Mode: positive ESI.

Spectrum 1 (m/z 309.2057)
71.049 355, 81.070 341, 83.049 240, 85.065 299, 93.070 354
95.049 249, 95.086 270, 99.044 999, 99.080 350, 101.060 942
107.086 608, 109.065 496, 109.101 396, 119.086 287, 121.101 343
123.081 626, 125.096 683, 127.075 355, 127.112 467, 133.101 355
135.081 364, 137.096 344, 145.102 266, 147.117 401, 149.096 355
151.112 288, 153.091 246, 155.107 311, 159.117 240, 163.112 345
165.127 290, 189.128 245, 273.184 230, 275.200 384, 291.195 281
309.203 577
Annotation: Ion formula C18H29O4+; adduct and structure open. (p = 1.00). RT 3.3 min.
Peaks: 71.049 C4H7O+ | 81.070 C6H9+ | 83.049 C5H7O+ | 85.065 C5H9O+ | 93.070 C7H9+ | 95.049 C6H7O+ | 95.086 C7H11+ | 99.044 C5H7O2+ | 99.080 C6H11O+ | 101.060 C5H9O2+ | 107.086 C8H11+ | 109.065 C7H9O+ | 109.101 C8H13+ | 119.086 C9H11+ (C9H18O4 lost) | 121.101 C9H13+ (C9H16O4 lost) | 123.081 C8H11O+ (C10H18O3 lost) | 125.096 C8H13O+ (C10H16O3 lost) | 127.075 C7H11O2+ (C11H18O2 lost) | 127.112 C8H15O+ (C10H14O3 lost) | 133.101 C10H13+ (C8H16O4 lost) | 135.081 C9H11O+ (C9H18O3 lost) | 137.096 C9H13O+ (C9H16O3 lost) | 145.102 C11H13+ (C7H16O4 lost) | 147.117 C11H15+ (C7H14O4 lost) | 149.096 C10H13O+ (C8H16O3 lost) | 151.112 C10H15O+ (C8H14O3 lost) | 153.091 C9H13O2+ (C9H16O2 lost) | 155.107 C9H15O2+ (C9H14O2 lost) | 159.117 C12H15+ (C6H14O4 lost) | 163.112 C11H15O+ (C7H14O3 lost) | 165.127 C11H17O+ (C7H12O3 lost) | 189.128 C13H17O+ (C5H12O3 lost) | 273.184 C18H25O2+ (2 H2O lost) | 291.195 C18H27O3+ (H2O lost) | 309.203 C18H29O4+ (precursor)

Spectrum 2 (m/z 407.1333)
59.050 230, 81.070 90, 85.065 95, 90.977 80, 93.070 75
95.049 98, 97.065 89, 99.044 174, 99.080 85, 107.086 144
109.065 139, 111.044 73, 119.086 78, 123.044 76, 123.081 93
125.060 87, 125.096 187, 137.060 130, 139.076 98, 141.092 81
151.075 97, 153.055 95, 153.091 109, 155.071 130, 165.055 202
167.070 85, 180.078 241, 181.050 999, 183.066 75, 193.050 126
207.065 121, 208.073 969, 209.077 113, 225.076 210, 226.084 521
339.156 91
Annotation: Likely formula C20H22O9 ([M+H]+, ion C20H23O9+). (p = 0.95). RT 3.4 min.
Peaks: 59.050 C3H7O+ | 81.070 C6H9+ | 85.065 C5H9O+ | 93.070 C7H9+ | 95.049 C6H7O+ | 97.065 C6H9O+ | 99.044 C5H7O2+ | 99.080 C6H11O+ | 107.086 C8H11+ | 109.065 C7H9O+ | 111.044 C6H7O2+ | 119.086 C9H11+ | 123.044 C7H7O2+ | 123.081 C8H11O+ | 125.060 C7H9O2+ | 125.096 C8H13O+ | 137.060 C8H9O2+ | 139.076 C8H11O2+ | 141.092 C8H13O2+ | 151.075 C9H11O2+ | 153.055 C8H9O3+ | 153.091 C9H13O2+ | 155.071 C8H11O3+ | 165.055 C9H9O3+ | 167.070 C9H11O3+ | 180.078 C10H12O3+• | 181.050 C9H9O4+ | 183.066 C9H11O4+ | 193.050 C10H9O4+ | 207.065 C11H11O4+ | 208.073 C11H12O4+• | 225.076 C11H13O5+ (C9H10O4 lost) | 226.084 C11H14O5+•
Chance of each structure for C20H22O9 [M+H]+: COc1cc(C(=O)C(CO)Oc2c(OC)cc(C=O)cc2OC)cc(OC)c1O (in silico) 0.13 | something else 0.87

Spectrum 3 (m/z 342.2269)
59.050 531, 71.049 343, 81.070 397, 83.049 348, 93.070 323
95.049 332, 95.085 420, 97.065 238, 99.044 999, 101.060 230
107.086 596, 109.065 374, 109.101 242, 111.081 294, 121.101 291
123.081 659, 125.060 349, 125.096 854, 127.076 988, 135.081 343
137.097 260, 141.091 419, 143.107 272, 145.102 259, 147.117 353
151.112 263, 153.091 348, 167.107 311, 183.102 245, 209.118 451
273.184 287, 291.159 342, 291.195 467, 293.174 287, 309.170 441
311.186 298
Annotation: Ion formula C18H32NO5+; adduct and structure open. This ion alone may not settle the call. (p = 0.95). RT 3.4 min.
Peaks: 59.050 C3H7O+ | 71.049 C4H7O+ | 81.070 C6H9+ | 83.049 C5H7O+ | 93.070 C7H9+ | 95.049 C6H7O+ | 95.085 C7H11+ | 97.065 C6H9O+ | 99.044 C5H7O2+ | 101.060 C5H9O2+ | 107.086 C8H11+ | 109.065 C7H9O+ | 109.101 C8H13+ | 111.081 C7H11O+ | 121.101 C9H13+ | 123.081 C8H11O+ | 125.060 C7H9O2+ | 125.096 C8H13O+ | 127.076 C7H11O2+ | 135.081 C9H11O+ | 137.097 C9H13O+ | 141.091 C8H13O2+ | 143.107 C8H15O2+ (C10H17NO3 lost) | 145.102 C11H13+ (C7H19NO5 lost) | 147.117 C11H15+ (C7H17NO5 lost) | 151.112 C10H15O+ (C8H17NO4 lost) | 153.091 C9H13O2+ (C9H19NO3 lost) | 167.107 C10H15O2+ (C8H17NO3 lost) | 183.102 C10H15O3+ (C8H17NO2 lost) | 209.118 C12H17O3+ (C6H15NO2 lost) | 293.174 C17H25O4+ (CH7NO lost) | 311.186 C17H27O5+ (CH5N lost)

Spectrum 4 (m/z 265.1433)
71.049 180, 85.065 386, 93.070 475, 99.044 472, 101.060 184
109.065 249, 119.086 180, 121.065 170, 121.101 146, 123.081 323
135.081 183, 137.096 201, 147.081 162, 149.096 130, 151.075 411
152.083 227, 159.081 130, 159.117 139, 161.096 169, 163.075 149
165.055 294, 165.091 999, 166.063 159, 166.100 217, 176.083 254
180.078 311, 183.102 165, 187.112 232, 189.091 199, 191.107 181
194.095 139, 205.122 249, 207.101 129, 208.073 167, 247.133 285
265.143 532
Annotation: Ion formula C15H21O4+; adduct and structure open. (p = 1.00). RT 3.4 min.
Peaks: 71.049 C4H7O+ (C11H14O3 lost) | 85.065 C5H9O+ (C10H12O3 lost) | 93.070 C7H9+ (C8H12O4 lost) | 99.044 C5H7O2+ (C10H14O2 lost) | 101.060 C5H9O2+ (C10H12O2 lost) | 109.065 C7H9O+ (C8H12O3 lost) | 119.086 C9H11+ (C6H10O4 lost) | 121.065 C8H9O+ (C7H12O3 lost) | 121.101 C9H13+ (C6H8O4 lost) | 123.081 C8H11O+ (C7H10O3 lost) | 135.081 C9H11O+ (C6H10O3 lost) | 137.096 C9H13O+ (C6H8O3 lost) | 147.081 C10H11O+ (C5H10O3 lost) | 149.096 C10H13O+ (C5H8O3 lost) | 151.075 C9H11O2+ (C6H10O2 lost) | 152.083 C9H12O2+• | 159.081 C11H11O+ (C4H10O3 lost) | 159.117 C12H15+ (C3H6O4 lost) | 161.096 C11H13O+ (C4H8O3 lost) | 163.075 C10H11O2+ (C5H10O2 lost) | 165.055 C9H9O3+ (C6H12O lost) | 165.091 C10H13O2+ (C5H8O2 lost) | 166.063 C9H10O3+• | 176.083 C11H12O2+• | 180.078 C10H12O3+• | 183.102 C10H15O3+ (C5H6O lost) | 187.112 C13H15O+ (C2H6O3 lost) | 189.091 C12H13O2+ (C3H8O2 lost) | 191.107 C12H15O2+ (C3H6O2 lost) | 194.095 C11H14O3+• | 205.122 C13H17O2+ (C2H4O2 lost) | 207.101 C12H15O3+ (C3H6O lost) | 208.073 C11H12O4+• | 247.133 C15H19O3+ (H2O lost) | 265.143 C15H21O4+ (precursor)

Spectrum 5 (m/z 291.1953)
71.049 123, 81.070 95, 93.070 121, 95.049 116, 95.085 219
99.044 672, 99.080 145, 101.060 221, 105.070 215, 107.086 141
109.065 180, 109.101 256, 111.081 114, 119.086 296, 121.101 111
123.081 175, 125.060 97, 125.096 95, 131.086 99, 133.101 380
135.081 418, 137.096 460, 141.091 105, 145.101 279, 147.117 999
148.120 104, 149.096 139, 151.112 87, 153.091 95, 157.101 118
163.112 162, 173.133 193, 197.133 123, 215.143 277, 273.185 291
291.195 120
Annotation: Ion formula C18H27O3+; adduct and structure open. (p = 1.00) Possibly an in-source product of scan 3. RT 3.4 min.
Peaks: 71.049 C4H7O+ | 81.070 C6H9+ | 93.070 C7H9+ (C11H18O3 lost) | 95.049 C6H7O+ (C12H20O2 lost) | 95.085 C7H11+ (C11H16O3 lost) | 99.044 C5H7O2+ (C13H20O lost) | 99.080 C6H11O+ (C12H16O2 lost) | 101.060 C5H9O2+ (C13H18O lost) | 105.070 C8H9+ (C10H18O3 lost) | 107.086 C8H11+ (C10H16O3 lost) | 109.065 C7H9O+ (C11H18O2 lost) | 109.101 C8H13+ (C10H14O3 lost) | 111.081 C7H11O+ (C11H16O2 lost) | 119.086 C9H11+ (C9H16O3 lost) | 121.101 C9H13+ (C9H14O3 lost) | 123.081 C8H11O+ (C10H16O2 lost) | 125.060 C7H9O2+ (C11H18O lost) | 125.096 C8H13O+ (C10H14O2 lost) | 131.086 C10H11+ (C8H16O3 lost) | 133.101 C10H13+ (C8H14O3 lost) | 135.081 C9H11O+ (C9H16O2 lost) | 137.096 C9H13O+ (C9H14O2 lost) | 141.091 C8H13O2+ (C10H14O lost) | 145.101 C11H13+ (C7H14O3 lost) | 147.117 C11H15+ (C7H12O3 lost) | 149.096 C10H13O+ (C8H14O2 lost) | 151.112 C10H15O+ (C8H12O2 lost) | 153.091 C9H13O2+ (C9H14O lost) | 157.101 C12H13+ (C6H14O3 lost) | 163.112 C11H15O+ (C7H12O2 lost) | 173.133 C13H17+ (C5H10O3 lost) | 197.133 C15H17+ (C3H10O3 lost) | 215.143 C15H19O+ (C3H8O2 lost) | 273.185 C18H25O2+ (H2O lost) | 291.195 C18H27O3+ (precursor)

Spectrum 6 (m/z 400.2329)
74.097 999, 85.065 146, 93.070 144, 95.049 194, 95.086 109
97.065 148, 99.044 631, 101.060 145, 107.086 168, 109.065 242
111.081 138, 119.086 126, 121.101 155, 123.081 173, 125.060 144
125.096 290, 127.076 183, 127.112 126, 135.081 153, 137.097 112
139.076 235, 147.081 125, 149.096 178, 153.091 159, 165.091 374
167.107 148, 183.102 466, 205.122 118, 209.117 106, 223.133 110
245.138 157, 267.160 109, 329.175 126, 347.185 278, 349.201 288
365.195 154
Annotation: Ion formula probably C20H34NO7+. (p = 0.81). RT 3.4 min.
Peaks: 85.065 C5H9O+ | 93.070 C7H9+ | 95.049 C6H7O+ | 95.086 C7H11+ | 97.065 C6H9O+ | 99.044 C5H7O2+ | 101.060 C5H9O2+ | 107.086 C8H11+ | 109.065 C7H9O+ | 111.081 C7H11O+ | 119.086 C9H11+ | 121.101 C9H13+ | 123.081 C8H11O+ | 125.060 C7H9O2+ | 125.096 C8H13O+ | 127.076 C7H11O2+ | 127.112 C8H15O+ | 135.081 C9H11O+ | 137.097 C9H13O+ | 139.076 C8H11O2+ | 147.081 C10H11O+ | 149.096 C10H13O+ | 153.091 C9H13O2+ | 165.091 C10H13O2+ | 167.107 C10H15O2+ | 183.102 C10H15O3+ | 205.122 C13H17O2+ (C7H17NO5 lost) | 209.117 C12H17O3+ (C8H17NO4 lost) | 223.133 C13H19O3+ (C7H15NO4 lost) | 245.138 C12H21O5+ (C8H13NO2 lost) | 267.160 C15H23O4+ (C5H11NO3 lost) | 329.175 C20H25O4+ (H9NO3 lost) | 347.185 C20H27O5+ (2 H2O + NH3 lost) | 365.195 C20H29O6+ (H2O + NH3 lost)

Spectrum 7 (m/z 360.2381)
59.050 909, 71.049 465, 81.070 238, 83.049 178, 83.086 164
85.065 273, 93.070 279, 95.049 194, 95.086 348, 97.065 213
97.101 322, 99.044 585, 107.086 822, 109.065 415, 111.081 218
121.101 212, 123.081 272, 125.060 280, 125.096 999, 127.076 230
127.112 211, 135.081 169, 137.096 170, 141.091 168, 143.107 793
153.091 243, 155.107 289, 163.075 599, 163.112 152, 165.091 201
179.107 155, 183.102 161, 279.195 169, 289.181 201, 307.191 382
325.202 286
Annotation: Likely formula C18H30O6 ([M+NH4]+, ion C18H34NO6+). (p = 0.97). RT 3.4 min.
Peaks: 59.050 C3H7O+ | 71.049 C4H7O+ | 81.070 C6H9+ | 83.049 C5H7O+ | 83.086 C6H11+ | 85.065 C5H9O+ | 93.070 C7H9+ | 95.049 C6H7O+ | 95.086 C7H11+ | 97.065 C6H9O+ | 97.101 C7H13+ | 99.044 C5H7O2+ | 107.086 C8H11+ | 109.065 C7H9O+ | 111.081 C7H11O+ | 121.101 C9H13+ | 123.081 C8H11O+ | 125.060 C7H9O2+ | 125.096 C8H13O+ | 127.076 C7H11O2+ | 127.112 C8H15O+ | 135.081 C9H11O+ | 137.096 C9H13O+ | 141.091 C8H13O2+ | 143.107 C8H15O2+ | 153.091 C9H13O2+ | 155.107 C9H15O2+ | 163.075 C10H11O2+ (C8H23NO4 lost) | 163.112 C11H15O+ (C7H19NO5 lost) | 165.091 C10H13O2+ (C8H21NO4 lost) | 179.107 C11H15O2+ (C7H19NO4 lost) | 183.102 C10H15O3+ (C8H19NO3 lost) | 279.195 C17H27O3+ (CH7NO3 lost) | 289.181 C18H25O3+ (H9NO3 lost) | 307.191 C18H27O4+ (2 H2O + NH3 lost) | 325.202 C18H29O5+ (H2O + NH3 lost)

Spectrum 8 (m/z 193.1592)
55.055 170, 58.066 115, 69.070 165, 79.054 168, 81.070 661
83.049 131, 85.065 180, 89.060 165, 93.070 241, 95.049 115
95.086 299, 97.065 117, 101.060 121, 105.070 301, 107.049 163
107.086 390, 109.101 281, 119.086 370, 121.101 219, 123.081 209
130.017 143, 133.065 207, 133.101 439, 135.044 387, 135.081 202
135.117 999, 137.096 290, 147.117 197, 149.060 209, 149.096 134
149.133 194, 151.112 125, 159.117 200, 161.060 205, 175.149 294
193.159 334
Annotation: Ion formula C13H21O+; adduct and structure open. (p = 1.00). RT 3.4 min.
Peaks: 55.055 C4H7+ (C9H14O lost) | 69.070 C5H9+ (C8H12O lost) | 79.054 C6H7+ (C7H14O lost) | 81.070 C6H9+ (C7H12O lost) | 83.049 C5H7O+ (C8H14 lost) | 85.065 C5H9O+ (C8H12 lost) | 93.070 C7H9+ (C6H12O lost) | 95.049 C6H7O+ (C7H14 lost) | 95.086 C7H11+ (C6H10O lost) | 97.065 C6H9O+ (C7H12 lost) | 105.070 C8H9+ (C5H12O lost) | 107.049 C7H7O+ (C6H14 lost) | 107.086 C8H11+ (C5H10O lost) | 109.101 C8H13+ (C5H8O lost) | 119.086 C9H11+ (C4H10O lost) | 121.101 C9H13+ (C4H8O lost) | 123.081 C8H11O+ (C5H10 lost) | 133.101 C10H13+ (C3H8O lost) | 135.081 C9H11O+ (C4H10 lost) | 135.117 C10H15+ (C3H6O lost) | 137.096 C9H13O+ (C4H8 lost) | 147.117 C11H15+ (C2H6O lost) | 149.096 C10H13O+ (C3H8 lost) | 149.133 C11H17+ (C2H4O lost) | 151.112 C10H15O+ (C3H6 lost) | 159.117 C12H15+ (CH6O lost) | 175.149 C13H19+ (H2O lost) | 193.159 C13H21O+ (precursor)

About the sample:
Species: Homo sapiens
Acquired on: Q Exactive
Study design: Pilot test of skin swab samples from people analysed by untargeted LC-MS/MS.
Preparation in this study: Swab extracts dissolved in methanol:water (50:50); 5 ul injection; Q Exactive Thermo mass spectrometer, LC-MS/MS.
Extract: methanol:water (50:50)
Material: skin swab
Method: Q Exactive, LC-MS/MS
Data set: CMI Loreal pilot swab samples test
Accession: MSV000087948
